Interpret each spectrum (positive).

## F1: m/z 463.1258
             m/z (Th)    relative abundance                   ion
              195.031                   3.3
              298.050                   3.5
              313.073                  12.1
              314.079                   3.5
              324.021                   3.4
              325.076                   4.0 C13H9N8O3+ loss of C8H7FO
              343.083                  30.4
              353.107                   5.6 C15H13N8O3+ loss of C6H3FO
              367.086                   7.0
              373.094                   3.9
              427.108                   9.3 C21H12FN8O2+ loss of 2 H2O
              428.100                   5.6
              445.117                   8.7 C21H14FN8O3+ loss of H2O
              463.128                 100.0 C21H16FN8O4+ precursor
Interpretation: The ion is best explained as C21H16FN8O4+. tR 2.5 min.

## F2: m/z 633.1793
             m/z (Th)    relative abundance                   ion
              153.018                  13.9             C7H5O4+
              303.088                  12.8           C16H15O6+
              304.092                   4.4
              325.075                   6.1
              331.099                  13.9         C12H20NaO9+
              341.034                   5.7
              476.116                  29.2
              477.121                   5.6
              483.100                   8.6
              485.128                   4.6
              629.659                   4.4
              630.169                  15.0
              631.171                  10.8
              633.177                 100.0
Interpretation: [M+Na]+ of C28H34O15: Hesperidin, COc1ccc(C2CC(=O)c3c(O)cc(OC4OC(COC5OC(C)C(O)C(O)C5O)C(O)C(O)C4O)cc3O2)cc1O, or an isomer much like it. tR 2.8 min.
Chance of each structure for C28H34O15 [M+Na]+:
  0.35 Hesperidin, COc1ccc(C2CC(=O)c3c(O)cc(OC4OC(COC5OC(C)C(O)C(O)C5O)C(O)C(O)C4O)cc3O2)cc1O
  0.11 Clematin, COc1cc(C2CC(=O)c3c(O)cc(OC4OC(COC5OC(C)C(O)C(O)C5O)C(O)C(O)C4O)cc3O2)ccc1O
  0.07 Neohesperidin, COc1ccc(C2CC(=O)c3c(O)cc(OC4OC(CO)C(O)C(O)C4OC4OC(C)C(O)C(O)C4O)cc3O2)cc1O
  0.05 COc1cc(C2CC(=O)c3c(O)cc(OC4OC(CO)C(O)C(O)C4OC4OC(C)C(O)C(O)C4O)cc3O2)ccc1O
  0.03 COc1ccc(C2CC(=O)c3c(O)cc(OC4OC(C(O)C5OC(C)C(O)C(O)C5O)C(O)C(O)C4O)cc3O2)cc1O
  0.39 not listed

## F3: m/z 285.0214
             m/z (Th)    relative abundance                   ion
               92.049                  24.2 C6H6N+ loss of C4H4ClN3O2S
              108.045                  11.2 C6H6NO+ loss of C4H4ClN3OS
              109.048                   8.9
              110.062                   4.9
              130.017                   5.5 C4H5ClN3+ loss of C6H5NO2S
              156.012                  82.4 C6H6NO2S+ loss of C4H4ClN3
              157.014                  15.0
              163.984                   4.7
              173.154                   5.9
              173.985                   5.9
              193.054                   4.7
              221.959                   4.9
              244.007                   5.1
              285.023                 100.0 C10H10ClN4O2S+ precursor
Interpretation: Formula C10H9ClN4O2S, ion [M+H]+. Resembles Sulfaclozine (c1cc(N)ccc1S(=O)(=O)Nc1cncc(Cl)n1) but not peak for peak; possibly an isomer. The isomer Sulfachloropyridazine (Nc1ccc(S(=O)(=O)Nc2ccc(Cl)nn2)cc1) fits about as well. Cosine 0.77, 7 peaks. tR 2.3 min.

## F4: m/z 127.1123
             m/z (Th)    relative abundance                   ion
               83.086                   6.6 C6H11+ loss of C2H4O
               97.030                   6.6
              109.101                  76.4  C8H13+ loss of H2O
              110.084                   5.2
              110.106                  13.1
              127.112                 100.0   C8H15O+ precursor
Interpretation: The ion is C8H15O+. tR 2.0 min.

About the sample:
Sample origin: Citrus sinensis
Acquired on: maXis 4G
Material: leaf
Strain: Valencia orange
Extract: ethanol
Title: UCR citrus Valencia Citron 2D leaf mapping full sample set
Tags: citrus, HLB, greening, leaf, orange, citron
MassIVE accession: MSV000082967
